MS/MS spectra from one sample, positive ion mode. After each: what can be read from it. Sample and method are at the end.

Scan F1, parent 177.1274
(149.096 999) = C10H13O+ (C2H4 lost)
(177.127 924) = C12H17O+ (precursor)
(135.080 796) = C9H11O+ (C3H6 lost)
(137.096 327) = C9H13O+ (C3H4 lost)
(119.086 323) = C9H11+ (C3H6O lost)
(121.065 291) = C8H9O+ (C4H8 lost)
(91.054 269) = C7H7+ (C5H10O lost)
(121.101 231) = C9H13+ (C3H4O lost)
(117.070 155) = C9H9+ (C3H8O lost)
(109.065 143) = C7H9O+ (C5H8 lost)
(119.049 86) = C8H7O+ (C4H10 lost)
(107.086 65) = C8H11+ (C4H6O lost)
(150.100 58)
(131.085 57) = C10H11+ (C2H6O lost)
(149.133 47) = C11H17+ (CO lost)
(147.092 46)
(58.065 44)
(159.117 40) = C12H15+ (H2O lost)
(93.070 38)
(128.950 32)
Ion formula C12H17O+; adduct and structure open. Likely class: Phenol ethers. Confidence 1.00. Elutes at 3.1 min.

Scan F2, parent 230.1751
(212.165 999) = C12H22NO2+ (H2O lost)
(166.159 234) = C11H20N+ (CH2O2 + H2O lost)
(149.133 206) = C11H17+ (CH7NO3 lost)
(109.101 206) = C8H13+
(127.112 94) = C8H15O+
(83.086 93) = C6H11+
(184.169 75) = C11H22NO+ (CH2O2 lost)
(185.117 75) = C10H17O3+ (C2H7N lost)
(167.143 73) = C11H19O+ (CH5NO2 lost)
(83.049 72) = C5H7O+
(69.070 69) = C5H9+
(81.070 60) = C6H9+
(93.070 52) = C7H9+
(213.168 52)
(107.085 49) = C8H11+
(194.154 49) = C12H20NO+ (2 H2O lost)
(123.117 44) = C9H15+
(67.055 41) = C5H7+
(159.117 39)
(110.104 37)
(111.080 34)
(95.085 33)
(179.107 32)
(97.065 32)
Ion C12H24NO3+, likely [M+H]+ of C12H23NO3; structure open. Likely class: Fatty Acyls. Confidence 0.96. Elutes at 2.8 min.
Candidates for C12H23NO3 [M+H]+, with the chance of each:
  12-amino-12-oxododecanoic acid, NC(=O)CCCCCCCCCCC(=O)O (in silico) (0.21)
  not listed (0.79)

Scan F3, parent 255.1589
(195.138 999) = C12H19O2+ (C2H4O2 lost)
(237.148 685) = C14H21O3+ (H2O lost)
(57.070 642) = C4H9+
(255.159 273) = C14H23O4+ (precursor)
(153.091 232) = C9H13O2+
(109.101 174) = C8H13+
(139.075 135) = C8H11O2+
(151.148 102) = C11H19+
(232.928 102)
(87.044 100) = C4H7O2+
(149.132 96) = C11H17+
(137.096 92) = C9H13O+
(209.154 92) = C13H21O2+ (CH2O2 lost)
(219.139 86) = C14H19O2+ (2 H2O lost)
(167.142 80) = C11H19O+ (C3H4O3 lost)
(191.143 73) = C13H19O+ (CH2O2 + H2O lost)
(84.960 64)
(250.939 61)
(175.148 60) = C13H19+ (CH4O4 lost)
(196.142 54)
(135.080 54) = C9H11O+
(95.085 54) = C7H11+
(176.939 52)
(193.159 51) = C13H21O+ (CH2O3 lost)
(238.153 48)
(125.096 46) = C8H13O+
(173.132 41) = C13H17+ (CH6O4 lost)
(111.080 40) = C7H11O+
Ion C14H23O4+, likely [M+H]+ of C14H22O4; structure open. Confidence 0.84. Elutes at 3.4 min.

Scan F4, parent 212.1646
(212.165 999) = C12H22NO2+ (precursor)
(166.159 908) = C11H20N+ (CH2O2 lost)
(149.133 696) = C11H17+ (CH5NO2 lost)
(83.086 432) = C6H11+
(69.070 346) = C5H9+
(81.070 307) = C6H9+
(93.070 298) = C7H9+
(107.086 241) = C8H11+
(167.143 211) = C11H19O+ (CH3NO lost)
(67.055 175) = C5H7+
(111.080 168) = C7H11O+
(95.086 160) = C7H11+
(121.101 155) = C9H13+ (C3H9NO2 lost)
(184.170 141)
(97.065 138) = C6H9O+
(114.091 105) = C6H12NO+ (C6H10O lost)
(159.117 103) = C12H15+ (2 H2O + NH3 lost)
(57.070 100) = C4H9+
(100.076 99)
(55.055 97) = C4H7+
(194.154 96)
(109.101 96) = C8H13+
(79.054 85) = C6H7+
(123.117 65) = C9H15+ (C3H7NO2 lost)
(97.101 65) = C7H13+
(135.117 61) = C10H15+ (C2H7NO2 lost)
(177.127 60)
(96.081 57) = C6H10N+
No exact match. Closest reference: Dodecanedioic acid, O=C(O)CCCCCCCCCCC(=O)O ([M+H-H2O]+ 213.1485), shifted by -0.9840 (+HN -O). Ion formula C12H22NO2+. The link is tentative. Co-elutes with F2, which gives this ion as a fragment: possibly formed in the source. Elutes at 2.8 min.

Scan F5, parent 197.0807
(197.081 999) = C10H13O4+ (precursor)
(179.071 469) = C10H11O3+ (H2O lost)
(133.065 459) = C9H9O+ (CH2O2 + H2O lost)
(95.086 315) = C7H11+
(74.931 296)
(151.075 292) = C9H11O2+ (CH2O2 lost)
(109.065 244) = C7H9O+ (C3H4O3 lost)
(107.086 240) = C8H11+ (C2H2O4 lost)
(133.968 238)
(105.070 215) = C8H9+ (C2H4O4 lost)
(113.964 176)
(115.957 138)
(151.978 130)
(81.070 118) = C6H9+
(123.081 106) = C8H11O+ (C2H2O3 lost)
(73.029 97) = C3H5O2+
(57.070 90) = C4H9+
(137.060 75) = C8H9O2+ (C2H4O2 lost)
(131.974 69)
(135.080 44) = C9H11O+ (CH2O3 lost)
(67.055 42) = C5H7+
(109.101 41) = C8H13+ (C2O4 lost)
(80.948 40)
(79.054 37) = C6H7+
(89.060 36) = C4H9O2+
(151.149 29)
(153.139 27)
(161.060 26) = C10H9O2+ (2 H2O lost)
Ion formula C10H13O4+; adduct and structure open. Confidence 1.00. Elutes at 3.2 min.

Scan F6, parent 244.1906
(155.107 999) = C9H15O2+ (C4H11NO lost)
(90.091 686) = C4H12NO+
(95.085 401) = C7H11+
(137.096 267)
(119.086 214) = C9H11+
(72.081 194) = C4H10N+
(109.101 190) = C8H13+
(226.180 114) = C13H24NO2+ (H2O lost)
(244.190 54) = C13H26NO3+ (precursor)
(85.029 50) = C4H5O2+
(200.165 46) = C11H22NO2+ (C2H4O lost)
(93.070 46) = C7H9+
(71.050 45) = C4H7O+
(67.055 38)
(57.070 37)
(55.055 32)
Ion formula C13H26NO3+; adduct and structure open. Confidence 1.00. Elutes at 2.8 min.

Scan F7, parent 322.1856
(115.075 999) = C6H11O2+
(97.065 489) = C6H9O+
(87.044 363) = C4H7O2+
(69.034 360) = C4H5O+
(69.070 353) = C5H9+
(201.112 270) = C10H17O4+
(105.055 135) = C4H9O3+
(59.061 63)
(80.948 62)
(156.077 51)
(155.071 45) = C8H11O3+
(110.072 39)
(206.092 39)
(173.082 38)
(219.123 37)
(55.019 35)
(60.081 33)
(320.212 32)
(249.005 31)
Ion C14H28NO7+, likely [M+NH4]+ of C14H24O7; structure open. Confidence 0.99. Elutes at 2.8 min.

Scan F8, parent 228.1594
(228.159 999) = C12H22NO3+ (precursor)
(154.086 270) = C8H12NO2+ (C4H10O lost)
(57.070 258) = C4H9+
(141.091 220) = C8H13O2+ (C4H9NO lost)
(172.097 217) = C8H14NO3+ (C4H8 lost)
(86.097 150) = C5H12N+
(182.154 140) = C11H20NO+ (CH2O2 lost)
(163.940 76)
(95.085 57) = C7H11+
(200.165 56) = C11H22NO2+ (CO lost)
(187.003 56)
(84.960 54)
(109.101 49) = C8H13+
(126.091 43) = C7H12NO+
(81.070 40) = C6H9+
(144.102 28) = C7H14NO2+ (C5H8O lost)
(177.019 25)
(159.008 24)
(99.081 24) = C6H11O+
(69.070 23) = C5H9+
(181.951 23)
(175.148 21)
(128.951 20)
(186.957 20)
(112.076 18) = C6H10NO+
(210.150 18)
(114.055 15) = C5H8NO2+
(83.086 15) = C6H11+
Ion formula C12H22NO3+; adduct and structure open. Confidence 1.00. Elutes at 3.1 min.

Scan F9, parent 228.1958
(95.086 999) = C7H11+
(109.101 638) = C8H13+
(175.148 608) = C13H19+ (2 H2O + NH3 lost)
(81.070 413) = C6H9+
(83.086 402) = C6H11+
(67.055 292) = C5H7+
(97.101 279) = C7H13+
(193.159 255) = C13H21O+ (H2O + NH3 lost)
(69.070 196) = C5H9+
(133.101 191) = C10H13+ (C3H13NO2 lost)
(55.055 172) = C4H7+
(119.086 159) = C9H11+
(111.080 114) = C7H11O+
(147.117 109) = C11H15+ (C2H11NO2 lost)
(93.070 106) = C7H9+
(151.148 102) = C11H19+ (C2H7NO2 lost)
(228.196 99) = C13H26NO2+ (precursor)
(97.065 91) = C6H9O+
(123.117 85) = C9H15+
(211.169 83) = C13H23O2+ (NH3 lost)
(137.096 81)
(107.086 80) = C8H11+
(149.133 64) = C11H17+ (C2H9NO2 lost)
(105.070 63) = C8H9+
(135.117 59) = C10H15+ (C3H11NO2 lost)
(71.049 57) = C4H7O+
(121.101 55) = C9H13+
(85.065 54) = C5H9O+
Ion formula C13H26NO2+; adduct and structure open. Likely class: Fatty Acyls. Confidence 1.00. Elutes at 3.3 min.

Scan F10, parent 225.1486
(57.070 999) = C4H9+
(162.007 624)
(95.086 521) = C7H11+
(161.133 493) = C12H17+ (CH2O2 + H2O lost)
(84.960 433)
(81.070 343) = C6H9+
(119.086 216) = C9H11+
(123.080 129) = C8H11O+
(93.070 126) = C7H9+
(69.070 125) = C5H9+
(133.102 125) = C10H13+ (C3H8O3 lost)
(171.117 124) = C13H15+ (3 H2O lost)
(161.970 119)
(179.143 112) = C12H19O+ (CH2O2 lost)
(105.070 107) = C8H9+
(213.044 105)
(143.997 104)
(109.065 104) = C7H9O+
(117.980 101)
(201.974 100)
(179.107 98) = C11H15O2+ (C2H6O lost)
(121.101 95) = C9H13+
(156.975 94)
(159.969 94)
(97.065 89) = C6H9O+
(184.024 85)
(135.117 84) = C10H15+ (C3H6O3 lost)
(83.086 84) = C6H11+
Ion formula C13H21O3+; adduct and structure open. Confidence 0.99. Elutes at 3.2 min.

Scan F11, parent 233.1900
(233.190 999) = C16H25O+ (precursor)
(217.159 105) = C15H21O+ (CH4 lost)
(57.070 33) = C4H9+
(218.162 11)
(161.096 5) = C11H13O+ (C5H12 lost)
Ion C16H25O+, likely [M+H]+ of C16H24O; structure open. Confidence 0.91. Elutes at 3.0 min.
Candidates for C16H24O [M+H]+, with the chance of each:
  1-(3,5-ditert-butylphenyl)ethanone, CC(=O)c1cc(C(C)(C)C)cc(C(C)(C)C)c1 (0.08)
  2,6-ditert-butyl-4-ethenylphenol, C=Cc1cc(C(C)(C)C)c(O)c(C(C)(C)C)c1 (0.08)
  not listed (0.84)

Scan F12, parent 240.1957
(89.060 999)
(240.196 946) = C14H26NO2+ (precursor)
(194.190 528) = C13H24N+ (CH2O2 lost)
(109.101 486) = C8H13+
(95.086 477) = C7H11+
(195.123 376)
(121.101 350) = C9H13+
(73.029 312) = C3H5O2+
(81.070 309) = C6H9+
(83.086 296) = C6H11+
(177.163 296) = C13H21+ (CH5NO2 lost)
(69.070 290) = C5H9+
(133.086 275)
(135.117 232) = C10H15+
(57.070 219) = C4H9+
(97.101 198) = C7H13+
(123.117 197) = C9H15+
(107.085 192) = C8H11+
(163.148 185) = C12H19+ (C2H7NO2 lost)
(99.081 169) = C6H11O+
(111.081 160) = C7H11O+
(138.128 104) = C9H16N+
(93.070 102) = C7H9+
(149.133 92) = C11H17+ (C3H9NO2 lost)
(67.055 89) = C5H7+
(71.086 85) = C5H11+
(71.050 76) = C4H7O+
(124.113 70) = C8H14N+
Ion formula C14H26NO2+; adduct and structure open. Confidence 0.93. Elutes at 3.3 min.

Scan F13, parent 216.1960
(163.148 999) = C12H19+ (2 H2O + NH3 lost)
(83.086 646) = C6H11+
(181.159 509) = C12H21O+ (H2O + NH3 lost)
(97.101 501) = C7H13+
(81.070 380) = C6H9+
(107.086 355) = C8H11+
(69.070 326) = C5H9+
(121.101 267) = C9H13+ (C3H13NO2 lost)
(55.055 242) = C4H7+
(95.086 233) = C7H11+
(198.185 227) = C12H24NO+ (H2O lost)
(111.081 212) = C7H11O+
(97.065 188) = C6H9O+
(57.070 181) = C4H9+
(125.096 175)
(93.070 141) = C7H9+
(109.101 113) = C8H13+
(71.086 112) = C5H11+
(67.055 108) = C5H7+
(123.117 106) = C9H15+ (C3H11NO2 lost)
(135.117 104) = C10H15+ (C2H11NO2 lost)
(216.195 85) = C12H26NO2+ (precursor)
(100.076 83) = C5H10NO+
(71.049 79) = C4H7O+
(139.112 79) = C9H15O+ (C3H11NO lost)
(114.091 74) = C6H12NO+
(85.065 65) = C5H9O+
(164.152 53)
Ion formula C12H26NO2+; adduct and structure open. Likely class: Fatty Acyls. Confidence 1.00. Elutes at 2.8 min.

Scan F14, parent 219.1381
(177.091 999) = C11H13O2+ (C3H6 lost)
(219.138 463) = C14H19O2+ (precursor)
(164.083 248) = C10H12O2+•
(163.075 169) = C10H11O2+ (C4H8 lost)
(191.107 80) = C12H15O2+ (C2H4 lost)
(178.094 56)
(121.065 50) = C8H9O+ (C6H10O lost)
(135.044 41) = C8H7O2+ (C6H12 lost)
(149.096 40) = C10H13O+ (C4H6O lost)
(149.060 40) = C9H9O2+ (C5H10 lost)
Ion formula C14H19O2+; adduct and structure open. Confidence 0.99. Elutes at 2.9 min.
Candidates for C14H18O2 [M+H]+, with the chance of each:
  2,2,7,7-tetramethyl-3,6-dihydrofuro[3,2-g][1]benzofuran, CC1(C)Cc2ccc3c(c2O1)OC(C)(C)C3 (0.06)
  3,8-dimethyl-2,3,4,7,8,9-hexahydropyrano[2,3-g]chromene, CC1COc2cc3c(cc2C1)OCC(C)C3 (0.05)
  2,2-dimethyl-7-(2-methylprop-2-enoxy)-3H-1-benzofuran, C=C(C)COc1cccc2c1OC(C)(C)C2 (0.04)
  not listed (0.85)

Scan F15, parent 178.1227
(178.122 999) = C11H16NO+ (precursor)
(119.049 438) = C8H7O+ (C3H9N lost)
(73.029 334)
(58.066 203) = C3H8N+
(155.975 174)
(91.054 135) = C7H7+ (C4H9NO lost)
(88.021 81)
(89.060 38)
(107.086 27) = C8H11+ (C3H5NO lost)
(109.101 26) = C8H13+ (C3H3NO lost)
(159.854 24)
(97.101 22) = C7H13+ (C4H3NO lost)
(114.948 22)
(130.097 22)
(87.912 21)
(147.043 21)
(132.969 20)
(65.089 16)
Ion formula C11H16NO+; adduct and structure open. Confidence 1.00. Elutes at 2.8 min.
Candidates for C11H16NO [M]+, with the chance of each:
  trimethyl(phenacyl)azanium, C[N+](C)(C)CC(=O)c1ccccc1 (0.40)
  (2-formylphenyl)methyl-trimethylazanium, C[N+](C)(C)Cc1ccccc1C=O (0.14)
  (3-formylphenyl)methyl-trimethylazanium, C[N+](C)(C)Cc1cccc(C=O)c1 (0.10)
  (4-formylphenyl)methyl-trimethylazanium, C[N+](C)(C)Cc1ccc(C=O)cc1 (0.03)
  not listed (0.33)

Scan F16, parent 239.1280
(89.060 999) = C4H9O2+
(133.086 304) = C6H13O3+
(163.075 291) = C10H11O2+ (C3H8O2 lost)
(105.034 226) = C7H5O+
(59.050 221) = C3H7O+
(225.076 151)
(73.029 100) = C3H5O2+
(195.122 65)
(95.085 39)
(177.112 31)
Ion C13H19O4+, likely [M+H]+ of C13H18O4; structure open. Confidence 0.74. Elutes at 3.1 min.

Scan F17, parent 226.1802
(226.180 999) = C13H24NO2+ (precursor)
(180.175 860) = C12H22N+ (CH2O2 lost)
(163.148 472) = C12H19+ (CH5NO2 lost)
(81.070 399) = C6H9+
(83.086 379) = C6H11+
(95.085 335) = C7H11+
(107.085 283) = C8H11+
(97.101 248) = C7H13+
(121.101 226) = C9H13+
(69.070 168) = C5H9+
(93.070 156) = C7H9+
(57.070 139) = C4H9+
(55.055 138) = C4H7+
(181.159 137) = C12H21O+ (CH3NO lost)
(67.055 134) = C5H7+
(173.132 122)
(198.185 121)
(124.112 110) = C8H14N+
(97.065 102) = C6H9O+
(111.080 100) = C7H11O+
(208.169 99)
(100.076 87) = C5H10NO+
(71.086 79) = C5H11+
(79.054 79) = C6H7+
(138.128 74) = C9H16N+ (C4H8O2 lost)
(135.117 73) = C10H15+ (C3H9NO2 lost)
(109.101 69) = C8H13+
(114.091 66) = C6H12NO+
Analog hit: FA 13:1;O2 | [M+H-H2O]+ | delta -0.9840 | +HN -O. Ion formula C13H24NO2+. Probably O replaced by NH (such as acid to amide); the site is not known. The link is tentative. Elutes at 3.0 min.

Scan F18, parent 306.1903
(57.070 999) = C4H9+
(187.096 532) = C9H15O4+
(103.075 239) = C5H11O2+
(141.091 225) = C8H13O2+
(169.086 181)
(271.153 127) = C14H23O5+ (H2O + NH3 lost)
(159.101 112) = C8H15O3+
(288.159 103)
(270.149 61)
(80.948 56)
(95.086 52) = C7H11+
(123.080 50) = C8H11O+
Ion C14H28NO6+, likely [M+NH4]+ of C14H24O6; structure open. Confidence 0.94. Elutes at 3.1 min.

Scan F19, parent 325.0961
(156.011 999) = C6H6NO2S+
(325.096 993) = C13H17N4O4S+ (precursor)
(142.061 450) = C5H8N3O2+
(170.092 396) = C7H12N3O2+
(108.044 334) = C6H6NO+
(297.065 205)
(92.049 180) = C6H6N+
(231.088 96)
(204.007 48)
(259.119 31)
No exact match. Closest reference: sulfacytine, CCn1ccc(NS(=O)(=O)c2ccc(N)cc2)nc1=O ([M+H]+ 295.0859), shifted by +30.0106 (+CH2O). Likely C13H16N4O4S, observed as [M+H]+. The scaffold is a hypothesis. Elutes at 2.9 min.

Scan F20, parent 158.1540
(158.154 999) = C9H20NO+ (precursor)
(88.076 283) = C4H10NO+ (C5H10 lost)
(102.091 131) = C5H12NO+ (C4H8 lost)
(128.951 99)
(55.935 90)
(57.070 73) = C4H9+
(146.961 71)
(125.003 64)
(74.060 63) = C3H8NO+ (C6H12 lost)
(76.928 62)
(135.946 47)
(71.086 39) = C5H11+ (C4H9NO lost)
(153.956 38)
(125.961 32)
(97.008 28)
(116.107 28) = C6H14NO+ (C3H6 lost)
(106.992 24)
(90.948 23)
(114.971 21)
(88.968 15)
(72.081 14) = C4H10N+ (C5H10O lost)
(100.076 14) = C5H10NO+ (C4H10 lost)
(71.049 14) = C4H7O+ (C5H13N lost)
(72.937 14)
Ion C9H20NO+, likely [M+H]+ of C9H19NO; structure open. Confidence 0.98. Elutes at 3.2 min.
Candidates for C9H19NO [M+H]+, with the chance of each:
  Nonanamide, CCCCCCCCC(N)=O (0.41)
  not listed (0.59)

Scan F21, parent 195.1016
(149.096 999) = C10H13O+ (CH2O2 lost)
(177.091 981) = C11H13O2+ (H2O lost)
(135.080 849) = C9H11O+ (C2H4O2 lost)
(195.102 743) = C11H15O3+ (precursor)
(167.107 237) = C10H15O2+ (CO lost)
(135.044 227) = C8H7O2+ (C3H8O lost)
(163.075 174) = C10H11O2+ (CH4O lost)
(119.086 158) = C9H11+ (C2H4O3 lost)
(107.085 137) = C8H11+ (C3H4O3 lost)
(89.060 124)
(121.065 112) = C8H9O+ (C3H6O2 lost)
(137.060 111) = C8H9O2+ (C3H6O lost)
(117.070 99) = C9H9+ (C2H6O3 lost)
(109.065 98) = C7H9O+ (C4H6O2 lost)
(153.091 90) = C9H13O2+ (C2H2O lost)
(159.081 82) = C11H11O+ (2 H2O lost)
(91.054 77) = C7H7+
(162.068 77)
(58.066 69)
(155.070 66) = C8H11O3+ (C3H4 lost)
(150.100 56)
(178.094 55)
(136.084 51)
(113.964 50)
(107.049 42) = C7H7O+ (C4H8O2 lost)
(144.057 41)
(136.048 40)
(134.073 38)
Ion formula C11H15O3+; adduct and structure open. Confidence 1.00. Elutes at 3.2 min.

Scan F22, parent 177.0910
(177.091 999) = C11H13O2+ (precursor)
(121.065 197) = C8H9O+ (C3H4O lost)
(149.096 176) = C10H13O+ (CO lost)
(135.044 173) = C8H7O2+ (C3H6 lost)
(119.049 136) = C8H7O+ (C3H6O lost)
(128.951 92)
(131.086 82) = C10H11+ (CH2O2 lost)
(107.049 64) = C7H7O+ (C4H6O lost)
(58.066 61)
(135.080 61) = C9H11O+ (C2H2O lost)
(76.928 60)
(146.961 58)
(88.021 52)
(135.945 48)
(149.023 46)
(159.080 30) = C11H11O+ (H2O lost)
(153.936 29)
(109.065 29) = C7H9O+ (C4H4O lost)
(91.054 28) = C7H7+ (C4H6O2 lost)
(134.012 28)
(69.034 24) = C4H5O+
(121.101 24) = C9H13+ (C2O2 lost)
(153.055 23)
(107.085 18) = C8H11+ (C3H2O2 lost)
(118.086 17)
(97.028 16) = C5H5O2+ (C6H8 lost)
(149.012 16)
(131.974 15)
Ion formula C11H13O2+; adduct and structure open. Confidence 1.00. Elutes at 2.9 min.

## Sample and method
Source given for the study: environmental samples
MS platform: Q Exactive
Preparation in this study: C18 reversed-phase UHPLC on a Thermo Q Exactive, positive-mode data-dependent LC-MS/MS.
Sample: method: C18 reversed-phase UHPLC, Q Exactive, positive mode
Study: EMP 500 Metabolomics
